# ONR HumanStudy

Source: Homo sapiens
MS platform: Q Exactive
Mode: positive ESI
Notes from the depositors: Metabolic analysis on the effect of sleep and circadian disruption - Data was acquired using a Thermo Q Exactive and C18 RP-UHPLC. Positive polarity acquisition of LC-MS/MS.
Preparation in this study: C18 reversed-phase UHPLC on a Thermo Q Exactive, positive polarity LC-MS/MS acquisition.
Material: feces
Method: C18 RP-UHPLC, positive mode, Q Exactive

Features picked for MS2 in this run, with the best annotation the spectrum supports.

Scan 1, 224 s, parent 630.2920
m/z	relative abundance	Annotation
89.0601	36
99.0447	22
125.0611	45
125.0973	35
151.0389	1000	C8H7O3+
152.0423	93
169.0493	162	C8H9O4+
295.0796	81	C14H15O7+
313.0898	103	C14H17O8+
Best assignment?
Likely formula C33H40O11 ([M+NH4]+, ion C33H44NO11+).

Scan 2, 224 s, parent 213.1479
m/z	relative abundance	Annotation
67.0545	671	C5H7+
69.0701	229	C5H9+
79.0543	266	C6H7+
81.0699	1000	C6H9+
83.0855	267	C6H11+
93.0698	779	C7H9+
95.0853	326	C7H11+
97.0646	180	C6H9O+
107.0854	414	C8H11+
121.1011	195	C9H13+ (C3H8O3 lost)
133.1012	260	C10H13+ (C2H8O3 lost)
135.1167	272	C10H15+ (C2H6O3 lost)
149.1324	576	C11H17+ (CH2O2 + H2O lost)
159.1165	284	C12H15+ (3 H2O lost)
What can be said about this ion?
The ion is C12H21O3+.

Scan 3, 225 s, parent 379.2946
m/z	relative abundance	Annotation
67.0545	143	C5H7+
72.0809	614	C4H10N+
81.0699	161	C6H9+
147.0804	130	C10H11O+
163.0751	107	C10H11O2+
175.0753	135	C11H11O2+
245.1896	149	C17H25O+
273.1838	140
290.2103	110	C18H28NO2+ (C4H11NO lost)
344.2578	469	C22H34NO2+ (H2O + NH3 lost)
345.2613	134
361.2843	1000	C22H37N2O2+ (H2O lost)
362.2881	306
379.2944	281	C22H39N2O3+ (precursor)
What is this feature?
Likely formula C22H38N2O3 ([M+H]+, ion C22H39N2O3+).

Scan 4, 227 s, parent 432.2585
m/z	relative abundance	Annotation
81.0699	857	C6H9+
99.0439	371	C5H7O2+
101.0597	351	C5H9O2+
107.0855	347	C8H11+
119.0854	392	C9H11+
125.0962	409	C8H13O+
149.0980	274
167.1066	347	C10H15O2+
183.1014	497	C10H15O3+
189.1119	413	C9H17O4+
191.1066	505	C12H15O2+
209.1169	1000	C12H17O3+
227.1310	317	C15H17NO+•
397.2216	818	C21H33O7+ (H2O + NH3 lost)
Which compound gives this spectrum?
The ion is C21H38NO8+.

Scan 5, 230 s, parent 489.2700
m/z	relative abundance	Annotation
67.0549	181	C5H7+
93.0707	211	C7H9+
97.1010	315	C7H13+
99.0440	186	C5H7O2+
107.0853	207	C8H11+
111.0807	167	C7H11O+
121.1012	186	C9H13+
125.0961	583	C8H13O+
163.1137	302
189.1148	394
227.1273	1000	C12H19O4+
245.1372	312	C12H21O5+
265.1425	325	C15H21O4+
283.1537	239	C15H23O5+
Identity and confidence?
The ion is C24H41O10+.

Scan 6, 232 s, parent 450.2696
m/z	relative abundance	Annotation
83.0854	77	C6H11+
97.1010	293	C7H13+
107.0854	82	C8H11+
125.0960	537	C8H13O+
171.1013	139	C9H15O3+
189.1120	608	C9H17O4+
190.1155	69
227.1274	799	C12H19O4+
228.1307	118
245.1377	1000	C12H21O5+
246.1411	151
397.2215	119	C21H33O7+ (2 H2O + NH3 lost)
415.2320	298	C21H35O8+ (H2O + NH3 lost)
416.2358	85
Which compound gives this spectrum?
Tentative composition C21H40NO9+.

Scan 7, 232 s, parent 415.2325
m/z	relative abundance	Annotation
55.0546	197	C4H7+
67.0545	88	C5H7+
83.0855	257	C6H11+
97.1011	871	C7H13+
107.0854	209	C8H11+
125.0961	1000	C8H13O+
126.0994	97
135.0804	92	C9H11O+
153.0908	83	C9H13O2+
171.1013	118	C9H15O3+
189.1121	661	C9H17O4+
190.1154	74
227.1274	377	C12H19O4+
415.2325	337	C21H35O8+ (precursor)
Identity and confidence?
The ion is C21H35O8+.

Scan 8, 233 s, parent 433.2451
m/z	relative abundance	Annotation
55.0546	121	C4H7+
83.0855	177	C6H11+
97.1011	576	C7H13+
107.0854	179	C8H11+
125.0961	918	C8H13O+
126.0995	107
171.1015	172	C9H15O3+
189.1121	903	C9H17O4+
227.1275	1000	C12H19O4+
228.1310	154
245.1378	985	C12H21O5+
246.1414	151
397.2216	144	C21H33O7+ (2 H2O lost)
415.2325	294	C21H35O8+ (H2O lost)
What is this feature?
Tentative composition C21H37O9+.

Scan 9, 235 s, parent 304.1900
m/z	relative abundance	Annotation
81.0705	229	C6H9+
86.0964	1000	C5H12N+
93.0708	168	C7H9+
97.0658	171
99.0449	184	C5H7O2+
99.0813	208	C6H11O+
107.0863	173	C8H11+
123.0440	326	C7H7O2+
137.0613	239
141.0908	276	C8H13O2+
180.1045	234
201.0936	156
286.1845	162
304.1895	558	C18H26NO3+ (precursor)
What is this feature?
The ion is C18H26NO3+.

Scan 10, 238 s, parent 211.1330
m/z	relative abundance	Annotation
81.0335	1000	C5H5O+
81.0699	329	C6H9+
83.0491	348	C5H7O+
83.0855	560	C6H11+
91.0541	270	C7H7+
95.0490	496	C6H7O+
105.0698	260	C8H9+
119.0858	248	C9H11+ (C3H8O3 lost)
133.1012	266	C10H13+ (C2H6O3 lost)
147.1172	276	C11H15+ (CH2O2 + H2O lost)
157.1010	239	C12H13+ (3 H2O lost)
175.1119	315	C12H15O+ (2 H2O lost)
193.1225	788	C12H17O2+ (H2O lost)
211.1327	281	C12H19O3+ (precursor)
What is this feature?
The ion is C12H19O3+.

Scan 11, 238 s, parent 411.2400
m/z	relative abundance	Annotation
71.0500	209	C4H7O+
81.0706	218	C6H9+
93.0706	225	C7H9+
95.0855	296	C7H11+
99.0440	439	C5H7O2+
107.0864	249	C8H11+
109.1022	215
111.0814	200	C7H11O+
123.0818	194
125.0961	313	C8H13O+
145.1030	182
149.0979	262
209.1195	197
411.2380	1000	C22H35O7+ (precursor)
What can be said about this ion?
The ion is C22H35O7+.

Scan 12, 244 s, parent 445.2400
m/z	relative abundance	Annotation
81.0700	364	C6H9+
95.0854	416	C7H11+
97.1010	305	C7H13+
99.0440	295	C5H7O2+
109.1010	294	C8H13+
119.0856	297	C9H11+
123.0804	344	C8H11O+
125.0962	542	C8H13O+
133.0648	547	C9H9O+
137.0962	622	C9H13O+
189.1126	379	C9H17O4+
227.1275	1000	C12H19O4+
239.1274	999	C13H19O4+
411.2378	436
Annotation?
The ion is C22H37O9+.

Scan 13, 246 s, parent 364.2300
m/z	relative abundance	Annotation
81.0699	264	C6H9+
93.0698	282	C7H9+
95.0855	437	C7H11+
97.1012	388	C7H13+
99.0440	750	C5H7O2+
107.0855	319	C8H11+
123.0809	326	C8H11O+
125.0961	669	C8H13O+
135.0821	277
165.0911	281	C10H13O2+
171.1022	231	C9H15O3+
189.1123	1000	C9H17O4+
283.1898	331	C16H27O4+ (CH7NO3 lost)
329.2019	371
Which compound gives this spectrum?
Likely formula C17H30O7 ([M+NH4]+, ion C17H34NO7+).

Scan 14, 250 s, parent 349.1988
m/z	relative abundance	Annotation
93.0701	103	C7H9+
95.0864	144	C7H11+
99.0448	113	C5H7O2+
99.0812	123	C6H11O+
107.0865	132
109.1022	123
113.0597	301	C6H9O2+
123.0813	117	C8H11O+
145.1026	98
149.0610	99
155.1082	63
165.0544	212	C9H9O3+
173.1195	132
349.1982	1000	C20H29O5+ (precursor)
Best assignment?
The ion is C20H29O5+. May be an in-source fragment.

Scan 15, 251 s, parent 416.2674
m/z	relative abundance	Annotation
85.0647	271	C5H9O+
97.1012	207	C7H13+
99.0439	1000	C5H7O2+
101.0596	369	C5H9O2+
109.1023	232
113.0597	237	C6H9O2+
125.0962	353	C8H13O+
133.1012	389	C10H13+
167.0702	332	C9H11O3+
175.1116	527	C12H15O+
189.1120	246	C9H17O4+
193.1225	629	C12H17O2+
211.1328	955	C12H19O3+
227.1276	215	C12H19O4+
Annotation?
Likely formula C21H34O7 ([M+NH4]+, ion C21H38NO7+).

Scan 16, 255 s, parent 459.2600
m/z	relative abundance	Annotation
81.0707	414	C6H9+
95.0854	440	C7H11+
97.1011	530	C7H13+
99.0440	512	C5H7O2+
107.0855	530	C8H11+
109.1010	616	C8H13+
125.0960	923	C8H13O+
133.1012	1000	C10H13+
151.1115	674	C10H15O+
189.1125	483	C9H17O4+
227.1311	841
245.1414	495
253.1427	925	C14H21O4+
271.1524	454	C14H23O5+
Best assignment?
The ion is C23H39O9+.

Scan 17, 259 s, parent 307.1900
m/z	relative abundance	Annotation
57.0707	182	C4H9+
67.0549	189	C5H7+
95.0863	181	C7H11+
99.0812	217	C6H11O+
107.0853	270	C8H11+
109.1022	192	C8H13+
125.0961	220	C8H13O+
163.0750	447	C10H11O2+
193.1256	188
205.1222	1000	C13H17O2+
220.9059	347
289.1787	683	C18H25O3+ (H2O lost)
290.1863	184	C18H26O3+•
307.1932	477	C18H27O4+ (precursor)
What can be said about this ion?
The ion is C18H27O4+.

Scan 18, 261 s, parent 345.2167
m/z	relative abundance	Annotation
93.0707	71	C7H9+
95.0857	127	C7H11+
109.1023	71
121.1026	81
123.0804	354	C8H11O+
146.0620	194
147.0551	252	C8H7N2O+
205.0634	83
206.0716	100
219.0771	155	C11H11N2O3+
284.2004	281	C19H26NO+ (CH3NO2 lost)
285.1956	878	C18H25N2O+ (C2H4O2 lost)
286.1986	207
345.2165	1000	C20H29N2O3+ (precursor)
What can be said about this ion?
Likely formula C20H28N2O3 ([M+H]+, ion C20H29N2O3+).

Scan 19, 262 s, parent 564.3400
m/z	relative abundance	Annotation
83.0856	540	C6H11+
97.1011	550	C7H13+
111.0805	260	C7H11O+
125.0962	900	C8H13O+
143.0702	465	C7H11O3+
175.0965	343	C8H15O4+
189.1122	873	C9H17O4+
213.1118	392	C11H17O4+
227.1277	1000	C12H19O4+
245.1381	582	C12H21O5+
341.1958	289	C18H29O6+
359.2059	290	C18H31O7+
369.2286	292	C20H33O6+
529.3016	271	C27H45O10+ (H2O + NH3 lost)
What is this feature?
The ion is C27H50NO11+.

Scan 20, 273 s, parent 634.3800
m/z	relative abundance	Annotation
81.0705	262	C6H9+
83.0863	258	C6H11+
93.0708	186	C7H9+
97.1011	519	C7H13+
107.0856	291	C8H11+
123.0816	169
125.0962	753	C8H13O+
133.1027	261
151.1136	203
175.0990	186	C11H13NO+•
189.1122	639	C9H17O4+
227.1275	1000	C12H19O4+
245.1417	450	C15H19NO2+•
415.2382	169
Identity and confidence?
The ion is C31H56NO12+.

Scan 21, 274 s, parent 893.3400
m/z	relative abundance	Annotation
81.0342	23
117.0348	31
137.0597	274	C8H9O2+
145.0284	350	C9H5O2+
146.0338	24
151.0754	63	C9H11O2+
163.0775	36
175.0755	45	C11H11O2+
177.0546	1000	C10H9O3+
178.0579	98
189.0938	25
201.0546	67	C12H9O3+
203.1067	54	C13H15O2+
247.0634	34
What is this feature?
The ion is C50H53O15+.

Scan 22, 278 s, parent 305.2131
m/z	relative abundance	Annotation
55.0546	121	C4H7+
57.0706	68	C4H9+
61.0114	91	C2H5S+
69.0701	241	C5H9+
81.0699	163	C6H9+
83.0855	212	C6H11+
93.0706	92	C7H9+
95.0853	150	C7H11+
97.1010	193	C7H13+
109.1012	121	C8H13+
121.1026	89
259.2112	70
287.2027	1000	C16H31O2S+ (H2O lost)
288.2066	214
What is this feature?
Likely formula C16H32O3S ([M+H]+, ion C16H33O3S+).

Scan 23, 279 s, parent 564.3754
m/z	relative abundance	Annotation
55.0551	188	C4H7+
81.0706	168	C6H9+
83.0863	224	C6H11+
97.1011	675	C7H13+
107.0856	335	C8H11+
125.0961	1000	C8H13O+
143.1066	275	C8H15O2+
189.1117	679	C9H17O4+
217.1466	181	C14H19NO+•
227.1272	467	C12H19O4+
245.1416	282	C15H19NO2+•
359.2434	256	C19H35O6+
369.2256	308
387.2378	634	C20H35O7+
What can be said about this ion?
The ion is C28H54NO10+.

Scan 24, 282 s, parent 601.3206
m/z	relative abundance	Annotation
81.0699	210	C6H9+
95.0854	230	C7H11+
97.1011	370	C7H13+
123.0804	670	C8H11O+
125.0961	600	C8H13O+
141.0911	192	C8H13O2+
153.0909	275	C9H13O2+
171.1016	140	C9H15O3+
187.0963	152	C9H15O4+
189.1120	534	C9H17O4+
227.1274	1000	C12H19O4+
228.1307	145
397.2216	210	C21H33O7+
413.2165	376	C21H33O8+
Best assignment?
Likely formula C30H48O12 ([M+H]+, ion C30H49O12+).

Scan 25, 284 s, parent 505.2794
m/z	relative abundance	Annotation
81.0705	43	C6H9+
95.0863	51	C7H11+
99.0809	32
107.0865	56
109.1024	51
125.0974	63
133.1022	22
211.0963	40
227.1306	39
317.1378	52	C16H22NaO5+
317.1715	1000	C17H26NaO4+
318.1749	240
447.3554	35
505.2863	402
Best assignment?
Likely formula C26H42O8 ([M+Na]+, ion C26H42NaO8+).

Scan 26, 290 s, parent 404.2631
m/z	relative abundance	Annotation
57.0707	102	C4H9+
67.0545	104	C5H7+
81.0701	187	C6H9+
95.0855	117	C7H11+
97.1010	262	C7H13+
107.0856	156	C8H11+
123.0805	176	C8H11O+
125.0960	512	C8H13O+
189.1121	613	C9H17O4+
201.1485	212	C11H21O3+
227.1281	170	C12H19O4+
369.2269	1000	C20H33O6+ (H2O + NH3 lost)
370.2297	261
387.2381	243	C20H35O7+ (NH3 lost)
Best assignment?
Likely formula C20H34O7 ([M+NH4]+, ion C20H38NO7+).

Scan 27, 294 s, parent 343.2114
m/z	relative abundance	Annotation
57.0703	407	C4H9+
67.0545	423	C5H7+
81.0699	427	C6H9+
93.0697	357	C7H9+
95.0854	824	C7H11+
97.1011	447	C7H13+
99.0802	359	C6H11O+
107.0854	385	C8H11+
109.1011	1000	C8H13+
125.0960	559	C8H13O+
155.1066	373	C9H15O2+
163.1114	491	C11H15O+
189.1122	378	C9H17O4+
227.1273	709	C12H19O4+
What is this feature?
The ion is C18H31O6+.

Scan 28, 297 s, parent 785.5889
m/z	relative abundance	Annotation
81.0698	82	C6H9+
95.0853	63	C7H11+
107.0854	76	C8H11+
121.1014	62	C9H13+
125.0959	85	C8H13O+
135.1169	70	C10H15+
149.1344	56
189.1142	56
195.1376	61	C12H19O2+
215.1790	86	C16H23+
227.1273	101	C12H19O4+
339.2682	125	C24H35O+
357.2783	1000	C24H37O2+
358.2818	256
Annotation?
Likely formula C48H80O8 ([M+H]+, ion C48H81O8+).

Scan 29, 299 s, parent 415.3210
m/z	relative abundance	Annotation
81.0699	102	C6H9+
95.0854	109	C7H11+
97.1011	141	C7H13+
107.0853	121	C8H11+
109.1012	79	C8H13+
113.0596	159	C6H9O2+
119.0855	300	C9H11+
125.0960	148	C8H13O+
133.0648	1000	C9H9O+
134.0682	109
145.1011	81	C11H13+
189.1121	69
397.3098	492	C27H41O2+ (H2O lost)
398.3127	155
Annotation?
The ion is C27H43O3+.

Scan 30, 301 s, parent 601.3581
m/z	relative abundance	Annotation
81.0699	210	C6H9+
83.0863	228	C6H11+
89.0595	318	C4H9O2+
97.1011	484	C7H13+
107.0854	257	C8H11+
109.1011	181	C8H13+
123.1167	170	C9H15+
125.0961	754	C8H13O+
189.1121	554	C9H17O4+
227.1273	1000	C12H19O4+
245.1381	173	C12H21O5+
397.2204	189	C21H33O7+
413.2536	206	C22H37O7+
415.2329	168	C21H35O8+
Identity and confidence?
The ion is C31H53O11+. Another ion of the same compound would help confirm this.
